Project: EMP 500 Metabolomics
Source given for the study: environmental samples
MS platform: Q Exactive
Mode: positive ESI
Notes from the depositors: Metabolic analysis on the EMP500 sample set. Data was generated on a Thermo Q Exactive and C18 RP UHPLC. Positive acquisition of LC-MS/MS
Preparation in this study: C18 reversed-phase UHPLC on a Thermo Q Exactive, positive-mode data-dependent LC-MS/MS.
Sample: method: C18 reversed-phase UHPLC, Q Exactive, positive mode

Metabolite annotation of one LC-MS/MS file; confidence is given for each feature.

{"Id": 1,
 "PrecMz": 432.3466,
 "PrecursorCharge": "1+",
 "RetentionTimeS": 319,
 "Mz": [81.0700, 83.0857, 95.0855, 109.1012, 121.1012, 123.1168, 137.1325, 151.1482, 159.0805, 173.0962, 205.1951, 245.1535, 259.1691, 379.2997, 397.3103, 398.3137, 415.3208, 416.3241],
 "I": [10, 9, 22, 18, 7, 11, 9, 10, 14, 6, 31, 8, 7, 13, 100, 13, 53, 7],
 "assignment": ["C6H9+", "C6H11+", "C7H11+", "C8H13+", "C9H13+", "C9H15+", "C10H17+", "C11H19+", "C11H11O+", "C12H13O+", "C15H25+", "C16H21O2+", "C17H23O2+", "C27H39O+", "C27H41O2+", "", "C27H43O3+", ""]}
Interpretation: The ion is C27H46NO3+. Estimated probability 1.00.

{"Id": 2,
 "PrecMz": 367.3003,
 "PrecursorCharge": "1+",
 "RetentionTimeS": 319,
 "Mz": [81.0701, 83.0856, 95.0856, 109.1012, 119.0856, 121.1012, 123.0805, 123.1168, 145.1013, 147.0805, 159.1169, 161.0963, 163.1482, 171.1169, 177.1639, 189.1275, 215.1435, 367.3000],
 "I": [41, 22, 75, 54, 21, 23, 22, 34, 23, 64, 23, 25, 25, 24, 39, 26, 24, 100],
 "assignment": ["C6H9+", "C6H11+", "C7H11+", "C8H13+", "C9H11+", "C9H13+", "C8H11O+", "C9H15+", "C11H13+", "C10H11O+", "C12H15+", "C11H13O+", "C12H19+", "C13H15+", "C13H21+", "C13H17O+", "C15H19O+", "C26H39O+ (precursor)"]}
Interpretation: The ion is C26H39O+. Estimated probability 0.92.

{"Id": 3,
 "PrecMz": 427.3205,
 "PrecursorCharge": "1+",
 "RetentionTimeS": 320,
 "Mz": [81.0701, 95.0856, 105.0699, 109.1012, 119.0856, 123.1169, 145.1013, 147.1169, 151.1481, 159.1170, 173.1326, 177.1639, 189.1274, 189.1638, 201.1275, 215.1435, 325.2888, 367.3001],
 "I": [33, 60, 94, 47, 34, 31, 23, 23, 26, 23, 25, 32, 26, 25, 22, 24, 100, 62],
 "assignment": ["C6H9+", "C7H11+", "C8H9+", "C8H13+", "C9H11+", "C9H15+", "C11H13+", "C11H15+", "C11H19+", "C12H15+", "C13H17+", "C13H21+", "C13H17O+", "C14H21+", "C14H17O+", "C15H19O+", "C24H37+", "C26H39O+"]}
Interpretation: The ion is C28H43O3+. Estimated probability 1.00.

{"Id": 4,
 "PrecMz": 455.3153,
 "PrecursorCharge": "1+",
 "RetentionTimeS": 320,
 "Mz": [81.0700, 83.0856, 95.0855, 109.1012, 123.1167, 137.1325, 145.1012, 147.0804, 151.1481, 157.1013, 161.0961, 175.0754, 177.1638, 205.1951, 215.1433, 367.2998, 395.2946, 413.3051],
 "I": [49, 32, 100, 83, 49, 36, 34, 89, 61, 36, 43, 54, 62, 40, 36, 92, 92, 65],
 "assignment": ["C6H9+", "C6H11+", "C7H11+", "C8H13+", "C9H15+", "C10H17+", "C11H13+", "C10H11O+", "C11H19+", "C12H13+", "C11H13O+", "C11H11O2+", "C13H21+", "C15H25+", "C15H19O+", "C26H39O+", "C27H39O2+", "C27H41O3+"]}
Interpretation: The ion is C29H43O4+. Estimated probability 0.98.

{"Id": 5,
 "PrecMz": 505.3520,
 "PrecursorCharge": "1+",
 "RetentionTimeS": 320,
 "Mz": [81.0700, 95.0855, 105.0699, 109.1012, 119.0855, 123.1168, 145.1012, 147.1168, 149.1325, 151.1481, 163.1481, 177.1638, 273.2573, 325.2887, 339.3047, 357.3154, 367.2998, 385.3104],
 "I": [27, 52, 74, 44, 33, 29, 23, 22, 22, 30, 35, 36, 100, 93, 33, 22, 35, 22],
 "assignment": ["C6H9+", "C7H11+", "C8H9+", "C8H13+", "C9H11+", "C9H15+", "C11H13+", "C11H15+", "C11H17+", "C11H19+", "C12H19+", "C13H21+", "C20H33+", "C24H37+", "C25H39+", "C25H41O+", "C26H39O+", "C26H41O2+"]}
Interpretation: Likely formula C30H48O6 ([M+H]+, ion C30H49O6+). Estimated probability 0.83.

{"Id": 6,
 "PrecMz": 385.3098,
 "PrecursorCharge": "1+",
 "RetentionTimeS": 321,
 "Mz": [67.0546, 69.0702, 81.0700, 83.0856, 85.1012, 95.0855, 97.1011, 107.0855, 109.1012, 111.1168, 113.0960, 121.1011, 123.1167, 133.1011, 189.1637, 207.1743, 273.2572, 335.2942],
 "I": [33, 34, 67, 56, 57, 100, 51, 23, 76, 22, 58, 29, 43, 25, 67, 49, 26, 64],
 "assignment": ["C5H7+", "C5H9+", "C6H9+", "C6H11+", "C6H13+", "C7H11+", "C7H13+", "C8H11+", "C8H13+", "C8H15+", "C7H13O+", "C9H13+", "C9H15+", "C10H13+", "C14H21+", "C14H23O+", "C20H33+", "C22H39O2+"]}
Interpretation: Best ion formula, uncertain: C26H41O2+. Estimated probability 0.88.

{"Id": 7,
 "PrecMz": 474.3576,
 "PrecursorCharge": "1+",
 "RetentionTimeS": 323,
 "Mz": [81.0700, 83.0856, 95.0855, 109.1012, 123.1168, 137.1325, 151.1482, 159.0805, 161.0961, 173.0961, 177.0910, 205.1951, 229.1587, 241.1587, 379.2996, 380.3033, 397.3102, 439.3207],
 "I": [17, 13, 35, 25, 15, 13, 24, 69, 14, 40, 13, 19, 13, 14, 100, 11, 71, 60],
 "assignment": ["C6H9+", "C6H11+", "C7H11+", "C8H13+", "C9H15+", "C10H17+", "C11H19+", "C11H11O+", "C11H13O+", "C12H13O+", "C11H13O2+", "C15H25+", "C16H21O+", "C17H21O+", "C27H39O+", "", "C27H41O2+", "C29H43O3+"]}
Interpretation: The ion is C29H48NO4+. Estimated probability 1.00.

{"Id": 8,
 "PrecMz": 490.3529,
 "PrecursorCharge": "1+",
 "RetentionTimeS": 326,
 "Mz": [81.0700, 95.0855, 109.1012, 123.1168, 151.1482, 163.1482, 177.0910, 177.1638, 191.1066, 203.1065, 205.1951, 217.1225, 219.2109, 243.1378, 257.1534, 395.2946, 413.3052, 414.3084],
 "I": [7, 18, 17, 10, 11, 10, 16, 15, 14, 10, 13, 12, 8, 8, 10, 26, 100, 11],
 "assignment": ["C6H9+", "C7H11+", "C8H13+", "C9H15+", "C11H19+", "C12H19+", "C11H13O2+", "C13H21+", "C12H15O2+", "C13H15O2+", "C15H25+", "C14H17O2+", "C16H27+", "C16H19O2+", "C17H21O2+", "C27H39O2+", "C27H41O3+", ""]}
Interpretation: Likely formula C29H44O5 ([M+NH4]+, ion C29H48NO5+). Likely class: Prenol lipids. Estimated probability 0.99.

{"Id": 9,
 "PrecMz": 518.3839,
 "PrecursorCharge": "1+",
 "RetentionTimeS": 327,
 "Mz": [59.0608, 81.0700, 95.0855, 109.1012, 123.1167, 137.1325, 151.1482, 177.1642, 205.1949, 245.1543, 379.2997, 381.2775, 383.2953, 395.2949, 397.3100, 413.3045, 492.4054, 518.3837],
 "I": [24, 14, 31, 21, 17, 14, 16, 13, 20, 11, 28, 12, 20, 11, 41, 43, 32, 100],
 "assignment": ["", "C6H9+", "C7H11+", "C8H13+", "C9H15+", "C10H17+", "C11H19+", "C13H21+", "C15H25+", "C16H21O2+", "", "", "C26H39O2+", "", "C27H41O2+", "C27H41O3+", "", "C31H52NO5+ (precursor)"]}
Interpretation: The ion is C31H52NO5+. Estimated probability 0.99.

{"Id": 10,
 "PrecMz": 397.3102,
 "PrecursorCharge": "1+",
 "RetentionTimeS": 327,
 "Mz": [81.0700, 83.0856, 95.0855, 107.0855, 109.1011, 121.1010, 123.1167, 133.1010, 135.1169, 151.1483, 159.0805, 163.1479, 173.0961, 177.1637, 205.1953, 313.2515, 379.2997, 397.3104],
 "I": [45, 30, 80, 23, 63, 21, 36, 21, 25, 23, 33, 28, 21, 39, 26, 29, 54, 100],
 "assignment": ["C6H9+", "C6H11+", "C7H11+", "C8H11+", "C8H13+", "C9H13+", "C9H15+", "C10H13+", "C10H15+", "C11H19+", "C11H11O+", "C12H19+", "C12H13O+", "C13H21+", "C15H25+", "C22H33O+", "C27H39O+", "C27H41O2+ (precursor)"]}
Interpretation: The ion is C27H41O2+. Estimated probability 1.00.

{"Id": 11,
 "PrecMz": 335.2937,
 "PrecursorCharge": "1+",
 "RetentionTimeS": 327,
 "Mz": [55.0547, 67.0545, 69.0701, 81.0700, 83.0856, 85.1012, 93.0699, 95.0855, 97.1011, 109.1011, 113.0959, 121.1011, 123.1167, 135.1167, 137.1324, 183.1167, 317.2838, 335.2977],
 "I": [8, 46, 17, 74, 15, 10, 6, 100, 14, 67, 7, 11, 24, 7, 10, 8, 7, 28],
 "assignment": ["C4H7+", "C5H7+", "C5H9+", "C6H9+", "C6H11+", "C6H13+", "C7H9+", "C7H11+", "C7H13+", "C8H13+", "C7H13O+", "C9H13+", "C9H15+", "C10H15+", "C10H17+", "", "C22H37O+", "C22H39O2+ (precursor)"]}
Interpretation: The ion is C22H39O2+. Likely class: Fatty Acyls. Estimated probability 1.00.

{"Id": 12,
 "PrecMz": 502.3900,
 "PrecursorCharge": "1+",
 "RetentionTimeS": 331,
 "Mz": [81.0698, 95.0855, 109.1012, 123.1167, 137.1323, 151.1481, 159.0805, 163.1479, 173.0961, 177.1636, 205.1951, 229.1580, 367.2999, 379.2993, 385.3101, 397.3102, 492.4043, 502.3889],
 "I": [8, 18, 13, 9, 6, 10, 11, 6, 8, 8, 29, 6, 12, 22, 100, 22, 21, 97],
 "assignment": ["C6H9+", "C7H11+", "C8H13+", "C9H15+", "C10H17+", "C11H19+", "C11H11O+", "C12H19+", "C12H13O+", "C13H21+", "C15H25+", "C16H21O+", "C26H39O+", "", "C26H41O2+", "C27H41O2+", "", "C31H52NO4+ (precursor)"]}
Interpretation: Likely formula C31H48O4 ([M+NH4]+, ion C31H52NO4+). Estimated probability 0.98.
